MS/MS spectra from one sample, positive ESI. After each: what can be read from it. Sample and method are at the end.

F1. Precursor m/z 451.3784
HIGH	81.0705 [C6H9+] 95.0861 [C7H11+] 99.0809 [C6H11O+] 109.1016 [C8H13+] 123.1171 [C9H15+] 185.1173 [C10H17O3+]
MID	83.0862 [C6H11+] 93.0704 [C7H9+] 97.1017 [C7H13+] 121.1014 [C9H13+] 139.0755 [C8H11O2+] 155.1067 [C9H15O2+] 157.0861 [C8H13O3+] 167.1068 [C10H15O2+]
Call: Tentative composition C28H51O4+. (p = 0.88). Observed at 11.7 min.

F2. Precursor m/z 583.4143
HIGH	93.0704 [C7H9+] 95.0861 [C7H11+] 105.0703 [C8H9+] 107.0860 [C8H11+] 109.1016 [C8H13+] 119.0858 [C9H11+] 121.1014 [C9H13+] 133.0650 [C9H9O+] 133.1013 [C10H13+] 145.1013 [C11H13+] 147.1169 [C11H15+] 157.1013 [C12H13+] 159.1170 [C12H15+] 203.1432
Call: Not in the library, but it fragments like Astaxanthin (CC(C=CC=C(C)C=CC1C(C)C(=O)C(=O)CC1(C)C)=CC=CC=C(C)C=CC=C(C)C=CC1C(C)C(=O)C(=O)CC1(C)C) offset by -13.9793 = +H2 -O. Likely C40H54O3, observed as [M+H]+. Likely change: a carbonyl reduced to CH2. The formula is firmer than the structure. Observed at 11.7 min.

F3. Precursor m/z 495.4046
HIGH	81.0706 [C6H9+] 83.0862 [C6H11+] 95.0861 [C7H11+] 97.0654 [C6H9O+] 99.0809 [C6H11O+] 107.0860 [C8H11+] 109.1016 [C8H13+] 111.0808 [C7H11O+] 111.1172 [C8H15+] 121.1015 [C9H13+] 123.0807 [C8H11O+] 123.1171 [C9H15+] 155.1067 [C9H15O2+] 185.1174 [C10H17O3+]
Call: Ion formula C30H55O5+; adduct and structure open. (p = 0.96). Observed at 11.6 min.

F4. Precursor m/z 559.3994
HIGH	123.1171 [C9H15+]
MID	81.0706 [C6H9+] 95.0861 [C7H11+] 109.1016 [C8H13+]
LOW	83.0863 107.0859 121.1014 133.1013
Call: Tentative composition C34H55O6+. (p = 0.89). Observed at 12.2 min.

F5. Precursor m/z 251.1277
HIGH	109.1016 [C8H13+ (C6H6O4 lost)] 121.1015 [C9H13+ (C5H6O4 lost)] 143.0340 [C6H7O4+ (C8H12 lost)] 251.1278 [precursor]
MID	81.0705 [C6H9+ (C8H10O4 lost)] 83.0134 [C4H3O2+ (C10H16O2 lost)] 93.0704 [C7H9+ (C7H10O4 lost)] 95.0861 [C7H11+ (C7H8O4 lost)] 97.0290 [C5H5O2+ (C9H14O2 lost)] 99.0082 [C4H3O3+ (C10H16O lost)] 125.0236 [C6H5O3+ (C8H14O lost)] 157.0496 [C7H9O4+ (C7H10 lost)] 171.0653 [C8H11O4+ (C6H8 lost)] 233.1173 [C14H17O3+ (H2O lost)]
Call: Ion formula C14H19O4+; adduct and structure open. (p = 0.99). Observed at 11.9 min.

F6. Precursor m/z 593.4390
HIGH	593.4397 [precursor]
MID	279.1565 [C14H24NaO4+] 339.1778 [C16H28NaO6+] 533.4182 [C31H58NaO5+ (C2H4O2 lost)]
LOW	81.0705 [C6H9+] 95.0861 [C7H11+] 99.0810 [C6H11O+] 109.1015 [C8H13+] 121.1017 [C9H13+] 123.1172 [C9H15+] 237.1124 [C13H17O4+] 265.1075 283.1176 575.4316
Call: Likely formula C33H62O7 ([M+Na]+, ion C33H62NaO7+). (p = 0.92). Observed at 11.7 min.

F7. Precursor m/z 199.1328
HIGH	95.0861 [C7H11+ (C4H8O3 lost)] 107.0859 [C8H11+ (C3H8O3 lost)] 135.1169 [C10H15+ (CH2O2 + H2O lost)] 153.1274 [C10H17O+ (CH2O2 lost)] 163.1117 [C11H15O+ (2 H2O lost)] 181.1224 [C11H17O2+ (H2O lost)]
MID	79.0549 [C6H7+ (C5H12O3 lost)] 81.0705 [C6H9+ (C5H10O3 lost)] 93.0704 [C7H9+ (C4H10O3 lost)] 109.0652 [C7H9O+ (C4H10O2 lost)] 109.1016 [C8H13+ (C3H6O3 lost)] 121.1015 [C9H13+ (C2H6O3 lost)] 125.0963 [C8H13O+ (C3H6O2 lost)]
LOW	145.1013 [C11H13+ (3 H2O lost)]
Call: Ion formula C11H19O3+; adduct and structure open. (p = 1.00). Observed at 12.2 min.

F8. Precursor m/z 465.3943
HIGH	95.0861 [C7H11+] 99.0809 [C6H11O+] 107.0859 [C8H11+] 109.1016 [C8H13+] 123.1171 [C9H15+] 135.1169 [C10H15+] 153.1274 [C10H17O+] 155.1067 [C9H15O2+] 181.1224 [C11H17O2+] 199.1330 [C11H19O3+]
MID	81.0705 [C6H9+] 97.1017 [C7H13+] 153.0912 [C9H13O2+] 211.1329 [C12H19O3+]
Call: Tentative composition C29H53O4+. (p = 0.76). Observed at 12.0 min.

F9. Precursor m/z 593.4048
HIGH	81.0705 [C6H9+] 95.0860 [C7H11+] 107.0860 [C8H11+] 109.1015 [C8H13+] 111.1172 [C8H15+] 121.1014 [C9H13+] 123.1171 [C9H15+] 137.0962 [C9H13O+] 237.1121 [C13H17O4+] 265.1072 [C14H17O5+] 283.1176 [C14H19O6+] 295.1518 339.1779 549.4128
Call: Ion formula C34H57O8+; adduct and structure open. (p = 0.95). Observed at 11.9 min.

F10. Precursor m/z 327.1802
HIGH	95.0860 [C7H11+] 107.0859 [C8H11+] 109.1015 [C8H13+] 121.1014 [C9H13+] 143.0339 [C6H7O4+ (C11H20O2 lost)] 149.1325 [C11H17+ (C6H10O6 lost)] 171.0652 [C8H11O4+ (C9H16O2 lost)] 199.0600 [C9H11O5+ (C8H16O lost)] 251.1277 [C14H19O4+ (C3H8O2 lost)] 291.1589 [C17H23O4+ (2 H2O lost)]
MID	81.0705 [C6H9+] 125.0234 [C6H5O3+] 161.1324 [C12H17+ (C5H10O6 lost)] 211.0964 [C11H15O4+ (C6H12O2 lost)]
Call: Likely formula C17H26O6 ([M+H]+, ion C17H27O6+). (p = 0.85). Observed at 11.9 min.

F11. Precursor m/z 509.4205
HIGH	81.0705 [C6H9+] 95.0861 [C7H11+] 99.0809 [C6H11O+] 107.0860 [C8H11+] 109.1016 [C8H13+] 123.1171 [C9H15+] 135.1170 [C10H15+] 153.1274 [C10H17O+] 155.1067 [C9H15O2+] 181.1224 [C11H17O2+] 255.1592 [C14H23O4+]
MID	97.0653 [C6H9O+] 97.1017 [C7H13+] 111.0808 [C7H11O+]
Call: Tentative composition C31H57O5+. (p = 0.59). Observed at 12.0 min.

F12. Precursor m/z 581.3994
HIGH	93.0704 [C7H9+] 95.0860 [C7H11+] 105.0702 [C8H9+] 107.0859 [C8H11+] 109.1016 [C8H13+] 119.0858 [C9H11+] 121.1014 [C9H13+] 133.0650 [C9H9O+] 133.1013 [C10H13+] 145.1013 [C11H13+] 147.1169 [C11H15+] 157.1013 [C12H13+] 171.1169 [C13H15+] 203.1431 [C14H19O+]
Call: Likely formula C40H52O3 ([M+H]+, ion C40H53O3+). Likely class: Prenol lipids. (p = 0.95). Observed at 11.8 min.
Chance of each structure for C40H52O3 [M+H]+: 0.15 Phoenicoxanthin, CC(C=CC=C(C)C=CC1=C(C)C(=O)CCC1(C)C)=CC=CC=C(C)C=CC=C(C)C=CC1=C(C)C(=O)C(O)CC1(C)C | 0.85 none of these

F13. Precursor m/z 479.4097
HIGH	99.0809 [C6H11O+] 109.1015 [C8H13+] 123.0807 [C8H11O+] 123.1170 [C9H15+] 155.1066 [C9H15O2+]
MID	81.0705 [C6H9+] 95.0860 [C7H11+] 97.0653 [C6H9O+] 97.1016 [C7H13+] 107.0859 [C8H11+] 111.0808 [C7H11O+] 121.1014 [C9H13+] 185.1172 [C10H17O3+] 213.1485 [C12H21O3+]
Call: Ion formula C30H55O4+; adduct and structure open. (p = 0.99). Observed at 11.9 min.

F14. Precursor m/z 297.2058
HIGH	99.0809 [C6H11O+ (C11H18O3 lost)]
MID	95.0861 [C7H11+] 107.0859 [C8H11+ (C9H18O4 lost)] 109.1016 [C8H13+ (C9H16O4 lost)] 123.0806 [C8H11O+ (C9H18O3 lost)] 127.1119 [C8H15O+ (C9H14O3 lost)] 133.1012 [C10H13+ (C7H16O4 lost)] 139.0754 [C8H11O2+ (C9H18O2 lost)]
LOW	81.0705 111.0808 [C7H11O+ (C10H18O3 lost)] 141.0910 [C8H13O2+ (C9H16O2 lost)] 153.1275 [C10H17O+ (C7H12O3 lost)] 157.0860 [C8H13O3+ (C9H16O lost)] 199.1328 [C11H19O3+ (C6H10O lost)]
Call: Ion formula C17H29O4+; adduct and structure open. (p = 0.95). Observed at 12.0 min.
Chance of each structure: 0.07 10-Deoxymethynolide, CCC1OC(=O)C(C)C(O)C(C)CC(C)C(=O)C=CC1C as [M+H]+ | 0.04 CCC1OC(=O)C(C)C(O)C(C)CC(C)C(=O)CC(O)C1C as [M+H-H2O]+ | 0.89 none of these

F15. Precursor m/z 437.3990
HIGH	81.0705 [C6H9+] 95.0860 [C7H11+] 99.0809 [C6H11O+] 109.1015 [C8H13+] 123.1171 [C9H15+]
MID	83.0862 [C6H11+] 97.1017 [C7H13+] 107.0859 [C8H11+] 111.1172 [C8H15+] 125.0963 [C8H13O+] 137.1326 [C10H17+] 143.1068 [C8H15O2+] 165.1640 [C12H21+] 249.2579 [C18H33+ (C10H20O3 lost)]
Call: Ion formula C28H53O3+; adduct and structure open. (p = 0.98). Observed at 12.3 min.

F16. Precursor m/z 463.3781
HIGH	81.0705 [C6H9+] 95.0860 [C7H11+] 99.0809 [C6H11O+] 107.0859 [C8H11+] 109.1015 [C8H13+] 121.1014 [C9H13+] 123.1170 [C9H15+] 135.1169 [C10H15+] 151.1481 [C11H19+] 153.0910 [C9H13O2+] 153.1273 [C10H17O+] 155.1066 [C9H15O2+] 181.1223 [C11H17O2+] 199.1328 [C11H19O3+]
Call: Tentative composition C29H51O4+. (p = 0.90). Observed at 11.7 min.

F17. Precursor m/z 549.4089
HIGH	81.0705 [C6H9+] 93.0704 [C7H9+] 95.0860 [C7H11+] 105.0703 [C8H9+] 107.0859 [C8H11+] 119.0858 [C9H11+] 121.1014 [C9H13+] 123.1170 [C9H15+] 133.0649 [C9H9O+] 133.1013 [C10H13+] 145.1012 [C11H13+] 147.1169 [C11H15+] 157.1012 [C12H13+] 209.1323 [C16H17+]
Call: Tentative composition C40H53O+. Likely class: Prenol lipids. (p = 0.76). Observed at 12.1 min.

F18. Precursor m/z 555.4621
HIGH	81.0705 [C6H9+] 95.0860 [C7H11+] 99.0809 [C6H11O+] 107.0859 [C8H11+] 109.1015 [C8H13+] 119.0858 [C9H11+] 121.1014 [C9H13+] 123.1170 [C9H15+] 145.1014 [C11H13+] 147.1168 [C11H15+] 161.1325 [C12H17+] 189.1274 [C13H17O+] 207.1380 [C13H19O2+] 301.2010 [C16H29O5+]
Call: Ion C33H63O6+; neutral C33H62O6, RDBE 3; structure open. Observed at 11.6 min.

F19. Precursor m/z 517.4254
HIGH	81.0705 [C6H9+] 95.0860 [C7H11+] 97.0289 [C5H5O2+] 99.0809 [C6H11O+] 107.0859 [C8H11+] 109.1015 [C8H13+] 119.0857 [C9H11+] 121.1014 [C9H13+] 123.1170 [C9H15+] 161.1325 [C12H17+] 179.1431 [C12H19O+] 205.1224 [C13H17O2+] 263.1641 [C16H23O3+] 281.1746 [C16H25O4+]
Call: Ion formula C33H57O4+; adduct and structure open. (p = 0.99). Observed at 11.7 min.

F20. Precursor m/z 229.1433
HIGH	97.0653 [C6H9O+ (C6H12O3 lost)] 99.0809 [C6H11O+ (C6H10O3 lost)] 109.1016 [C8H13+ (C4H8O4 lost)] 111.0808 [C7H11O+ (C5H10O3 lost)] 155.1067 [C9H15O2+ (C3H6O2 lost)]
MID	81.0705 [C6H9+ (C6H12O4 lost)] 93.0704 [C7H9+ (C5H12O4 lost)] 107.0860 [C8H11+ (C4H10O4 lost)] 123.0807 [C8H11O+ (C4H10O3 lost)] 125.0963 [C8H13O+ (C4H8O3 lost)] 137.0961 [C9H13O+ (C3H8O3 lost)] 153.0910 [C9H13O2+ (C3H8O2 lost)]
LOW	95.0860 [C7H11+ (C5H10O4 lost)] 211.1329 [C12H19O3+ (H2O lost)]
Call: Ion formula C12H21O4+; adduct and structure open. (p = 0.99). Observed at 12.1 min.

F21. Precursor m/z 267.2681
HIGH	81.0705 [C6H9+ (C12H26O lost)] 95.0861 [C7H11+ (C11H24O lost)] 99.0810 [C6H11O+ (C12H24 lost)] 109.1016 [C8H13+ (C10H22O lost)] 123.1171 [C9H15+ (C9H20O lost)]
MID	83.0862 [C6H11+ (C12H24O lost)] 85.1018 [C6H13+ (C12H22O lost)] 97.1017 [C7H13+ (C11H22O lost)] 111.1172 [C8H15+ (C10H20O lost)] 137.1326 [C10H17+ (C8H18O lost)]
LOW	165.1638 [C12H21+ (C6H14O lost)]
Call: Ion formula C18H35O+; adduct and structure open. (p = 1.00). Observed at 12.0 min.

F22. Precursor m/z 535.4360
HIGH	81.0341 [C5H5O+] 81.0705 [C6H9+] 95.0860 [C7H11+] 97.1016 [C7H13+] 99.0809 [C6H11O+] 107.0859 [C8H11+] 109.1015 [C8H13+] 121.1014 [C9H13+] 123.1170 [C9H15+] 135.1169 [C10H15+] 159.1168 [C12H15+] 165.1638 [C12H21+] 205.1224 [C13H17O2+] 263.2370 [C18H31O+]
Call: Likely formula C33H58O5 ([M+H]+, ion C33H59O5+). (p = 0.76). Observed at 11.8 min.

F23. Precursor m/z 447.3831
HIGH	123.1170 [C9H15+]
MID	81.0705 [C6H9+] 83.0861 [C6H11+] 95.0860 [C7H11+] 97.1017 [C7H13+] 107.0859 [C8H11+] 109.1016 [C8H13+] 121.1014 [C9H13+] 123.0809 [C8H11O+] 125.0963 [C8H13O+] 153.0911 [C9H13O2+]
LOW	135.1170 [C10H15+] 149.1326 [C11H17+] 171.1016 [C9H15O3+]
Call: Ion formula C29H51O3+; adduct and structure open. (p = 0.99). Observed at 12.0 min.

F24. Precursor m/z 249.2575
HIGH	81.0705 [C6H9+ (C12H24 lost)] 95.0861 [C7H11+ (C11H22 lost)] 109.1016 [C8H13+ (C10H20 lost)] 123.1171 [C9H15+ (C9H18 lost)]
MID	83.0862 [C6H11+ (C12H22 lost)] 85.1018 [C6H13+ (C12H20 lost)] 97.1017 [C7H13+ (C11H20 lost)] 137.1326 [C10H17+ (C8H16 lost)] 165.1638 [C12H21+ (C6H12 lost)] 249.2578 [precursor]
LOW	151.1483 [C11H19+ (C7H14 lost)]
Call: Ion formula C18H33+; adduct and structure open. (p = 1.00). Observed at 12.0 min.

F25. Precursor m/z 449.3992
HIGH	81.0705 [C6H9+] 93.0705 [C7H9+] 95.0861 [C7H11+] 97.1017 [C7H13+] 107.0860 [C8H11+] 109.1016 [C8H13+] 111.0809 [C7H11O+] 121.1015 [C9H13+] 123.1171 [C9H15+] 139.1119 [C9H15O+] 149.1326 [C11H17+] 167.1432 [C11H19O+]
MID	83.0862 [C6H11+] 155.1068 [C9H15O2+]
Call: Ion formula C29H53O3+; adduct and structure open. (p = 0.97). Observed at 11.7 min.

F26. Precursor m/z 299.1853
HIGH	81.0705 [C6H9+] 97.0653 [C6H9O+] 109.0652 [C7H9O+ (C9H18O4 lost)] 109.1016 [C8H13+ (C8H14O5 lost)] 143.0703 [C7H11O3+ (C9H16O2 lost)] 205.1223 [C13H17O2+ (C3H10O3 lost)] 223.1329 [C13H19O3+ (C3H8O2 lost)] 299.1852 [precursor]
MID	93.0704 [C7H9+] 95.0497 [C6H7O+] 107.0859 [C8H11+ (C8H16O5 lost)] 121.1014 [C9H13+ (C7H14O5 lost)] 155.0703 [C8H11O3+ (C8H16O2 lost)] 263.1641 [C16H23O3+ (2 H2O lost)]
Call: Ion formula C16H27O5+; adduct and structure open. (p = 0.97). Observed at 11.8 min.

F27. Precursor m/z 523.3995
HIGH	81.0705 [C6H9+] 95.0860 [C7H11+] 99.0809 [C6H11O+] 107.0859 [C8H11+] 109.1015 [C8H13+] 123.1170 [C9H15+] 135.1169 [C10H15+] 153.0911 [C9H13O2+] 153.1274 [C10H17O+] 155.1067 [C9H15O2+] 181.1223 [C11H17O2+] 211.1329 [C12H19O3+]
MID	97.1016 [C7H13+] 125.0963 [C8H13O+]
Call: Tentative composition C31H55O6+. (p = 0.63). Observed at 11.9 min.

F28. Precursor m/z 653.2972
HIGH	465.2291 503.2444 535.2709 579.2606 [C34H35N4O5+ (C3H6O2 lost)] 621.2711 [C36H37N4O6+ (CH4O lost)] 653.2979 [precursor]
MID	236.1493 [C10H22NO5+] 479.2440 480.2522 561.2488 593.2756 [C35H37N4O5+ (C2H4O2 lost)] 594.2841 [C35H38N4O5+•]
LOW	237.1526 421.2380
Call: Likely formula C37H40N4O7 ([M+H]+, ion C37H41N4O7+). Likely class: Tetrapyrroles and derivatives. (p = 0.95). Observed at 11.7 min.
Chance of each structure for C37H40N4O7 [M+H]+: 0.30 C=Cc1c(C)c2cc3nc(c4c5nc(cc6[nH]c(cc1[nH]2)c(C)c6CC)C(C)=C5C(=O)OC4(OC)C(=O)OC)C(CCC(=O)OC)C3C | 0.24 C=Cc1c2[nH]c(c1C)C=C1N=C(C(=C(O)C(=O)OC)C3=NC(=CC4=NC(=C2)C(C)=C4CC)C(C)=C3C(=O)OC)C(CCC(=O)OC)C1C | 0.03 CCC1=C(C=O)c2cc3[nH]c(cc4nc(c5c6[nH]c(cc1n2)c(C)c6C(=O)C5(OC)C(=O)OC)C(CCC(=O)OC)C4C)c(C)c3CC (in silico) | 0.43 none of these

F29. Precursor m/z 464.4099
HIGH	99.0809 [C6H11O+] 153.1275 [C10H17O+] 155.1067 [C9H15O2+] 170.1176 [C9H16NO2+] 181.1224 [C11H17O2+] 198.1490 [C11H20NO2+] 228.1596 [C12H22NO3+]
MID	95.0861 [C7H11+] 97.0653 [C6H9O+] 107.0860 [C8H11+] 109.1016 [C8H13+] 111.0809 [C7H11O+] 135.1169 [C10H15+] 211.1330 [C12H19O3+]
Call: Tentative composition C29H54NO3+. (p = 0.83). Observed at 11.9 min.

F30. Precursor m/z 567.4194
HIGH	95.0861 [C7H11+] 105.0703 [C8H9+] 107.0859 [C8H11+] 109.1015 [C8H13+] 119.0858 [C9H11+] 121.1014 [C9H13+] 133.0650 [C9H9O+] 133.1013 [C10H13+] 145.1013 [C11H13+] 157.1013 [C12H13+] 203.1431 [C14H19O+]
MID	85.0766 93.0704 [C7H9+] 159.1170 [C12H15+]
Call: Ion formula C40H55O2+; adduct and structure open. Likely class: Prenol lipids. (p = 0.94). Observed at 12.1 min.

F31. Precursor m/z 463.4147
HIGH	81.0705 [C6H9+] 95.0860 [C7H11+] 99.0809 [C6H11O+] 107.0859 [C8H11+] 109.1015 [C8H13+] 121.1014 [C9H13+] 123.1170 [C9H15+] 137.1325 [C10H17+] 155.1066 [C9H15O2+] 197.1537 [C12H21O2+]
MID	97.0653 [C6H9O+] 97.1016 [C7H13+] 125.0963 [C8H13O+] 179.1430 [C12H19O+]
Call: Ion formula C30H55O3+; adduct and structure open. (p = 0.98). Observed at 12.2 min.

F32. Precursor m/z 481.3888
HIGH	83.0861 [C6H11+] 95.0860 [C7H11+] 99.0808 [C6H11O+] 107.0859 [C8H11+] 109.1015 [C8H13+] 111.0807 [C7H11O+] 111.1171 [C8H15+] 121.1014 [C9H13+] 149.1325 [C11H17+] 155.1066 [C9H15O2+] 165.1275 [C11H17O+] 193.1223 [C12H17O2+] 211.1328 [C12H19O3+] 223.2055 [C15H27O+]
Call: Tentative composition C29H53O5+. (p = 0.78). Observed at 11.6 min.

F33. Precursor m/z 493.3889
HIGH	83.0862 [C6H11+] 95.0861 [C7H11+] 97.0289 [C5H5O2+] 97.1017 [C7H13+] 99.0810 [C6H11O+] 107.0860 [C8H11+] 109.1016 [C8H13+] 111.1172 [C8H15+] 121.1014 [C9H13+] 123.1171 [C9H15+] 163.1118 [C11H15O+] 185.1174 [C10H17O3+] 191.1067 [C12H15O2+] 223.2057 [C15H27O+]
Call: Tentative composition C30H53O5+. (p = 0.86). Observed at 11.9 min.

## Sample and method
Source given for the study: environmental samples
Acquired on: Q Exactive
Study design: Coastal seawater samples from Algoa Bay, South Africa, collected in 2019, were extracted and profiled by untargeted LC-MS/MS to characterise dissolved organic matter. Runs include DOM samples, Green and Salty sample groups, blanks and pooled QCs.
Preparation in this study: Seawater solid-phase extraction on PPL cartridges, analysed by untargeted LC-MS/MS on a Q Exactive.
Extract: PPL solid-phase extraction
Material: coastal sea water DOM
Study: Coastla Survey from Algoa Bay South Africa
